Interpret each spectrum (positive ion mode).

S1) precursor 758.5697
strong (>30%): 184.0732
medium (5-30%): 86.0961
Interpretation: Lipid PC 34:2 (C42H80NO8P, [M+H]+); chains and positions are not fixed.
Annotated peaks: 86.0961: C5H12N+; 184.0732: C5H15NO4P+

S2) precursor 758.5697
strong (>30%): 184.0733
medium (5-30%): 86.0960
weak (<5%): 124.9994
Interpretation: Lipid PC 34:2 (C42H80NO8P, [M+H]+); chains and positions are not fixed.
Annotated peaks: 86.0960: C5H12N+; 124.9994: C2H6O4P+; 184.0733: C5H15NO4P+

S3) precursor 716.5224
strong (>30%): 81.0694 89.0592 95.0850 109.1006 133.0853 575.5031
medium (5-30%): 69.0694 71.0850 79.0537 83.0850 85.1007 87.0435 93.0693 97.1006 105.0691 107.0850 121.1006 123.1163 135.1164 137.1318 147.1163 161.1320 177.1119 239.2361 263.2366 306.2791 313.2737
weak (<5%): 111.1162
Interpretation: phosphatidylethanolamine; PE 34:2; C39H74NO8P; [M+H]+. Only the total of carbons and double bonds is known.
Annotated peaks: 69.0694: C5H9+; 71.0850: C5H11+; 79.0537: C6H7+; 81.0694: C6H9+; 83.0850: C6H11+; 85.1007: C6H13+; 87.0435: C4H7O2+; 93.0693: C7H9+; 95.0850: C7H11+; 97.1006: C7H13+; 105.0691: C8H9+; 107.0850: C8H11+; 109.1006: C8H13+; 111.1162: C8H15+; 121.1006: C9H13+; 123.1163: C9H15+; 135.1164: C10H15+; 137.1318: C10H17+; 147.1163: C11H15+; 161.1320: C12H17+; 239.2361: C16H31O+; 263.2366: C18H31O+; 306.2791: C20H36NO+; 313.2737: C19H37O3+; 575.5031: C37H67O4+

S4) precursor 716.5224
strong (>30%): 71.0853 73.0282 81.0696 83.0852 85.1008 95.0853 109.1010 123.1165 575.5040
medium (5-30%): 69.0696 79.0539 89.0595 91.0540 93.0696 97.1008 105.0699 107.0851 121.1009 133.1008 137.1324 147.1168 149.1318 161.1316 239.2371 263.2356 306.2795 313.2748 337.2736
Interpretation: Lipid: PE 34:2 (C39H74NO8P, [M+H]+).
Annotated peaks: 69.0696: C5H9+; 71.0853: C5H11+; 73.0282: C3H5O2+; 79.0539: C6H7+; 81.0696: C6H9+; 83.0852: C6H11+; 85.1008: C6H13+; 91.0540: C7H7+; 93.0696: C7H9+; 95.0853: C7H11+; 97.1008: C7H13+; 105.0699: C8H9+; 107.0851: C8H11+; 109.1010: C8H13+; 121.1009: C9H13+; 123.1165: C9H15+; 133.1008: C10H13+; 137.1324: C10H17+; 147.1168: C11H15+; 149.1318: C11H17+; 161.1316: C12H17+; 239.2371: C16H31O+; 263.2356: C18H31O+; 337.2736: C21H37O3+

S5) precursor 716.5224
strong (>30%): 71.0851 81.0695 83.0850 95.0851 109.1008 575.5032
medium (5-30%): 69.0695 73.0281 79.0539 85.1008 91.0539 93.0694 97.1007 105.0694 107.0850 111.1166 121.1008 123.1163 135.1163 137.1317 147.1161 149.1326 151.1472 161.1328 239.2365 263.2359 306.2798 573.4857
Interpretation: Lipid: PE 34:2 (C39H74NO8P, [M+H]+).
Annotated peaks: 69.0695: C5H9+; 71.0851: C5H11+; 73.0281: C3H5O2+; 79.0539: C6H7+; 81.0695: C6H9+; 83.0850: C6H11+; 85.1008: C6H13+; 91.0539: C7H7+; 93.0694: C7H9+; 95.0851: C7H11+; 97.1007: C7H13+; 105.0694: C8H9+; 107.0850: C8H11+; 109.1008: C8H13+; 111.1166: C8H15+; 121.1008: C9H13+; 123.1163: C9H15+; 135.1163: C10H15+; 137.1317: C10H17+; 147.1161: C11H15+; 149.1326: C11H17+; 151.1472: C11H19+; 161.1328: C12H17+; 239.2365: C16H31O+; 263.2359: C18H31O+; 573.4857: C37H65O4+; 575.5032: C37H67O4+

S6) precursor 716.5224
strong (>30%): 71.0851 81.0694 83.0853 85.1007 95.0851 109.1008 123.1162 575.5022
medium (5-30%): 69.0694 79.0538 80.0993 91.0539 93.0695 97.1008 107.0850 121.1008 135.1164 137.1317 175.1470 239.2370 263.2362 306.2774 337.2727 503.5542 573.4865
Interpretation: Lipid: PE 34:2 (C39H74NO8P, [M+H]+).
Annotated peaks: 69.0694: C5H9+; 71.0851: C5H11+; 79.0538: C6H7+; 81.0694: C6H9+; 83.0853: C6H11+; 85.1007: C6H13+; 91.0539: C7H7+; 93.0695: C7H9+; 95.0851: C7H11+; 97.1008: C7H13+; 107.0850: C8H11+; 109.1008: C8H13+; 121.1008: C9H13+; 123.1162: C9H15+; 135.1164: C10H15+; 137.1317: C10H17+; 175.1470: C13H19+; 239.2370: C16H31O+; 263.2362: C18H31O+; 337.2727: C21H37O3+; 503.5542: C36H71+; 573.4865: C37H65O4+; 575.5022: C37H67O4+

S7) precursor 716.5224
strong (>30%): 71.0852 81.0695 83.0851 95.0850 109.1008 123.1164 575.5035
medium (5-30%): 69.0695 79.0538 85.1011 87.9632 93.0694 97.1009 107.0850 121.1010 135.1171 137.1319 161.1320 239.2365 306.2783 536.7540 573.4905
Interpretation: Fragments are those of a phosphatidylethanolamine. Mass fits PE 34:2, C39H74NO8P, as [M+H]+.
Annotated peaks: 69.0695: C5H9+; 71.0852: C5H11+; 79.0538: C6H7+; 81.0695: C6H9+; 83.0851: C6H11+; 85.1011: C6H13+; 93.0694: C7H9+; 95.0850: C7H11+; 97.1009: C7H13+; 107.0850: C8H11+; 109.1008: C8H13+; 121.1010: C9H13+; 123.1164: C9H15+; 135.1171: C10H15+; 137.1319: C10H17+; 161.1320: C12H17+; 239.2365: C16H31O+; 306.2783: C20H36NO+; 575.5035: C37H67O4+

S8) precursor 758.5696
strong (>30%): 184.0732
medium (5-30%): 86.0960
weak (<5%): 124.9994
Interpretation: Lipid PC 34:2 (C42H80NO8P, [M+H]+); chains and positions are not fixed.
Annotated peaks: 86.0960: C5H12N+; 124.9994: C2H6O4P+; 184.0732: C5H15NO4P+

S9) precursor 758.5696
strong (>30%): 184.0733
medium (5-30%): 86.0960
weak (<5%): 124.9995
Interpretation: Lipid PC 34:2 (C42H80NO8P, [M+H]+); chains and positions are not fixed.
Annotated peaks: 86.0960: C5H12N+; 124.9995: C2H6O4P+; 184.0733: C5H15NO4P+

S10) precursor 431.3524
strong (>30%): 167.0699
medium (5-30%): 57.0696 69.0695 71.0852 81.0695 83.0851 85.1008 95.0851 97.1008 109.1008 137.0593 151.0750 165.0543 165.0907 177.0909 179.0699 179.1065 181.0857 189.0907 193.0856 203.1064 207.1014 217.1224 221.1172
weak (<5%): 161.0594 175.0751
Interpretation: Composition C28H47O3+; not identified further.
Annotated peaks: 57.0696: C4H9+; 69.0695: C5H9+; 71.0852: C5H11+; 81.0695: C6H9+; 83.0851: C6H11+; 85.1008: C6H13+; 95.0851: C7H11+; 97.1008: C7H13+; 109.1008: C8H13+; 137.0593: C8H9O2+; 151.0750: C9H11O2+; 161.0594: C10H9O2+; 165.0543: C9H9O3+; 165.0907: C10H13O2+; 167.0699: C9H11O3+; 175.0751: C11H11O2+; 177.0909: C11H13O2+; 179.0699: C10H11O3+; 179.1065: C11H15O2+; 181.0857: C10H13O3+; 189.0907: C12H13O2+; 193.0856: C11H13O3+; 203.1064: C13H15O2+; 207.1014: C12H15O3+; 217.1224: C14H17O2+; 221.1172: C13H17O3+

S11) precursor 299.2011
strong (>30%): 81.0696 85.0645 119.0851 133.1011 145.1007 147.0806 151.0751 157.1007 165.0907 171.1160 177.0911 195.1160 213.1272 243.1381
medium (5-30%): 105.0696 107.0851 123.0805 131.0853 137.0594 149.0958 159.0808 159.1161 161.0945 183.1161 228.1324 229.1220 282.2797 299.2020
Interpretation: Composition C20H27O2+; not identified further.
Annotated peaks: 81.0696: C6H9+; 85.0645: C5H9O+; 105.0696: C8H9+; 107.0851: C8H11+; 119.0851: C9H11+; 123.0805: C8H11O+; 131.0853: C10H11+; 133.1011: C10H13+; 137.0594: C8H9O2+; 145.1007: C11H13+; 147.0806: C10H11O+; 149.0958: C10H13O+; 151.0751: C9H11O2+; 157.1007: C12H13+; 159.0808: C11H11O+; 159.1161: C12H15+; 165.0907: C10H13O2+; 171.1160: C13H15+; 177.0911: C11H13O2+; 183.1161: C14H15+; 195.1160: C15H15+; 213.1272: C15H17O+; 229.1220: C15H17O2+; 243.1381: C16H19O2+; 299.2020: C20H27O2+ precursor

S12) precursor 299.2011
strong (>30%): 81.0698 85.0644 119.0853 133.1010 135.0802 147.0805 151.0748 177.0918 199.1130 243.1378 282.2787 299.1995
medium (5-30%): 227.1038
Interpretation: Composition C20H27O2+; not identified further.
Candidates for C20H26O2 [M+H]+, with the chance of each: CC=C(C)C=CC=C(C)C=CC1=C(C)C(=O)C(O)=CC1(C)C (0.13); 3,4-didehydroretinoic acid, CC(C=CC1=C(C)C=CCC1(C)C)=CC=CC(C)=CC(=O)O (0.09); something else (0.78)
Annotated peaks: 81.0698: C6H9+; 85.0644: C5H9O+; 119.0853: C9H11+; 133.1010: C10H13+; 135.0802: C9H11O+; 147.0805: C10H11O+; 151.0748: C9H11O2+; 243.1378: C16H19O2+; 299.1995: C20H27O2+ precursor
